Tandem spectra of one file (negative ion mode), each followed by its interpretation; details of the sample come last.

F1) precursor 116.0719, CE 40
strong (>30%): 59.0138 [C2H3O2-] 116.0719 [C5H10NO2- precursor]
medium (5-30%): 73.0297 [C3H5O2-]
weak (<5%): 72.0457 74.0250
Result: Composition C5H10NO2-; not identified further. Likely class: Carboxylic acids and derivatives. Confidence 1.00. Observed at 9.1 min.

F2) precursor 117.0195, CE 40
strong (>30%): 59.0138 [C2H3O2-]
medium (5-30%): 50.9003 54.0486 74.0508 101.1141 101.9885
Result: Composition C4H5O4-; not identified further. Confidence 0.98. Observed at 9.2 min.

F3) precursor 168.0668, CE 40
strong (>30%): 122.0614 [C7H8NO-] 150.0564 [C8H8NO2-] 166.0516
medium (5-30%): 108.0455 [C6H6NO-] 121.0533 135.0327 138.0565 [C7H8NO2-] 168.0671 [C8H10NO3- precursor]
weak (<5%): 64.8925 84.9617 98.9183 107.0376 124.9667 139.9632 151.1277
Result: Level 2: pyridoxine | C8H11NO3 | [M-H]- | Cc1ncc(CO)c(CO)c1O. Belongs to Organoheterocyclic compounds / Pyridines and derivatives. Observed at 8.8 min.

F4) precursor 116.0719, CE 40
strong (>30%): 59.0138 [C2H3O2-] 116.0719 [C5H10NO2- precursor]
weak (<5%): 73.0297 [C3H5O2-] 74.0250 [C2H4NO2-]
Result: Composition C5H10NO2-; not identified further. Likely class: Carboxylic acids and derivatives. Confidence 1.00. Observed at 9.3 min.

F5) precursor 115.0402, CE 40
strong (>30%): 71.0504 [C4H7O-] 115.0404 [C5H7O3- precursor]
medium (5-30%): 73.0411 81.8696 95.0503 97.0295 [C5H5O2-]
Result: Ion C5H7O3-, likely [M-H]- of C5H8O3; structure open. Confidence 0.99. Observed at 9.1 min.
Ranked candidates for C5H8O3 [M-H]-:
36% Levulinic acid, CC(=O)CCC(=O)O
12% 5-oxopentanoate, O=CCCCC(=O)O
52% none of these

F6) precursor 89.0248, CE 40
strong (>30%): 89.0249 [C3H5O3- precursor]
medium (5-30%): 59.0137 [C2H3O2-]
weak (<5%): 87.0091
Result: Ion C3H5O3-, likely [M-H]- of C3H6O3; structure open. Confidence 0.99. Observed at 8.7 min.
Ranked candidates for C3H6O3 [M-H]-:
28% 3-hydroxypropionic acid, O=C(O)CCO
8% Methoxyacetic acid, COCC(=O)O
8% Lactic acid, CC(O)C(=O)O
6% Dihydroxyacetone, O=C(CO)CO
4% 3-(hydroxymethyl)oxiran-2-ol, OCC1OC1O
46% none of these

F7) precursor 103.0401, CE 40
strong (>30%): 57.0345 [C3H5O-] 59.0138 [C2H3O2-] 73.0297 [C3H5O2-] 103.0402 [C4H7O3- precursor]
medium (5-30%): 85.0298 [C4H5O2-]
weak (<5%): 61.0088 65.0683 74.0252 91.1002 101.0248
Result: Composition C4H7O3-; not identified further. Confidence 1.00. Observed at 8.8 min.

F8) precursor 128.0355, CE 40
strong (>30%): 128.0357 [C5H6NO3- precursor]
weak (<5%): 59.0137 [C2H3O2-] 60.0172 82.0302 [C4H4NO-] 91.9815
Result: Composition C5H6NO3-; not identified further. Confidence 1.00. Observed at 9.2 min.

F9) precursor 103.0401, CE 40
strong (>30%): 57.0345 [C3H5O-] 59.0139 [C2H3O2-] 73.0297 [C3H5O2-] 103.0402 [C4H7O3- precursor]
medium (5-30%): 77.9872
Result: Composition C4H7O3-; not identified further. Likely class: Organooxygen compounds. Confidence 1.00. Observed at 9.0 min.

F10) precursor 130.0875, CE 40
strong (>30%): 130.0877 [C6H12NO2- precursor]
medium (5-30%): 88.0407 [C3H6NO2-]
weak (<5%): 87.0454 [C4H7O2-]
Result: Composition C6H12NO2-; not identified further. Likely class: Carboxylic acids and derivatives. Confidence 1.00. Observed at 9.0 min.

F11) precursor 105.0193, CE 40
strong (>30%): 72.9934 [C2HO3-] 105.0195 [C3H5O4- precursor]
medium (5-30%): 59.0137 [C2H3O2-] 75.0090 [C2H3O3-]
Result: Composition C3H5O4-; not identified further. Confidence 1.00. Observed at 9.0 min.

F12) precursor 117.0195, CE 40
strong (>30%): 73.0297 [C3H5O2-] 117.0196 [C4H5O4- precursor]
medium (5-30%): 59.0138 [C2H3O2-] 99.0090 [C4H3O3-]
Result: Composition C4H5O4-; not identified further. Confidence 1.00. Observed at 8.8 min.

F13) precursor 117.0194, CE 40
strong (>30%): 73.0298 [C3H5O2-] 117.0196 [C4H5O4- precursor]
medium (5-30%): 59.0138 [C2H3O2-] 99.0087 [C4H3O3-]
Result: Composition C4H5O4-; not identified further. Confidence 1.00. Observed at 8.7 min.

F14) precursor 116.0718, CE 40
strong (>30%): 116.0720 [C5H10NO2- precursor]
weak (<5%): 73.0297 [C3H5O2-] 74.0250 [C2H4NO2-] 98.0246
Result: Composition C5H10NO2-; not identified further. Likely class: Carboxylic acids and derivatives. Confidence 1.00. Observed at 8.7 min.

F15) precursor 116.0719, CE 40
strong (>30%): 116.0720 [C5H10NO2- precursor]
medium (5-30%): 73.0298 [C3H5O2-] 74.0250 [C2H4NO2-]
weak (<5%): 59.0138 [C2H3O2-] 72.0457 [C3H6NO-] 98.0250
Result: Composition C5H10NO2-; not identified further. Likely class: Carboxylic acids and derivatives. Confidence 1.00. Observed at 8.9 min.

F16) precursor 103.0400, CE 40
strong (>30%): 57.0344 [C3H5O-] 59.0138 [C2H3O2-] 73.0296 [C3H5O2-] 103.0403 [C4H7O3- precursor]
medium (5-30%): 65.8854
Result: Composition C4H7O3-; not identified further. Likely class: Organooxygen compounds. Confidence 1.00. Observed at 9.2 min.

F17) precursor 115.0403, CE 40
strong (>30%): 71.0504 [C4H7O-] 115.0403 [C5H7O3- precursor]
medium (5-30%): 59.0137 [C2H3O2-] 71.0141 [C3H3O2-] 72.0457 74.0249 97.0294 [C5H5O2-] 98.0247
weak (<5%): 92.8620
Result: Ion C5H7O3-, likely [M-H]- of C5H8O3; structure open. Confidence 1.00. Observed at 8.9 min.
Ranked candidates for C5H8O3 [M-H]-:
35% 5-oxopentanoate, O=CCCCC(=O)O
18% 4-hydroxypent-2-enoic acid, CC(O)C=CC(=O)O
47% none of these

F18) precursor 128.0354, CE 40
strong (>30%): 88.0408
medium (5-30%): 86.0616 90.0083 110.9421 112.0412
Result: Composition C5H6NO3-; not identified further. Confidence 0.99. Observed at 8.9 min.

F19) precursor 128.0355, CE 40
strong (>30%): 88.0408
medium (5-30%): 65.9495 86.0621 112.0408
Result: Composition C5H6NO3-; not identified further. Confidence 0.99. Observed at 8.7 min.

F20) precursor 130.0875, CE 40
strong (>30%): 130.0876 [C6H12NO2- precursor]
weak (<5%): 73.0297 [C3H5O2-] 74.0386 85.0300 [C4H5O2-] 88.0409 [C3H6NO2-] 90.9648
Result: Composition C6H12NO2-; not identified further. Confidence 0.99. Observed at 9.1 min.

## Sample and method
Sample origin: Mus musculus
Acquired on: Thermo Q Exactive Plus Orbitrap
Study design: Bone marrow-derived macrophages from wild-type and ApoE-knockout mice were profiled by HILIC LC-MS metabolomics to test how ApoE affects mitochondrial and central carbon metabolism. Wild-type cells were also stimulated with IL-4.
This injection: material: bone marrow-derived macrophages; genotype: wild type; treatment: untreated; chromatography: HILIC; XBridge Amide (100 x 4.6mm, 3.5um)
Data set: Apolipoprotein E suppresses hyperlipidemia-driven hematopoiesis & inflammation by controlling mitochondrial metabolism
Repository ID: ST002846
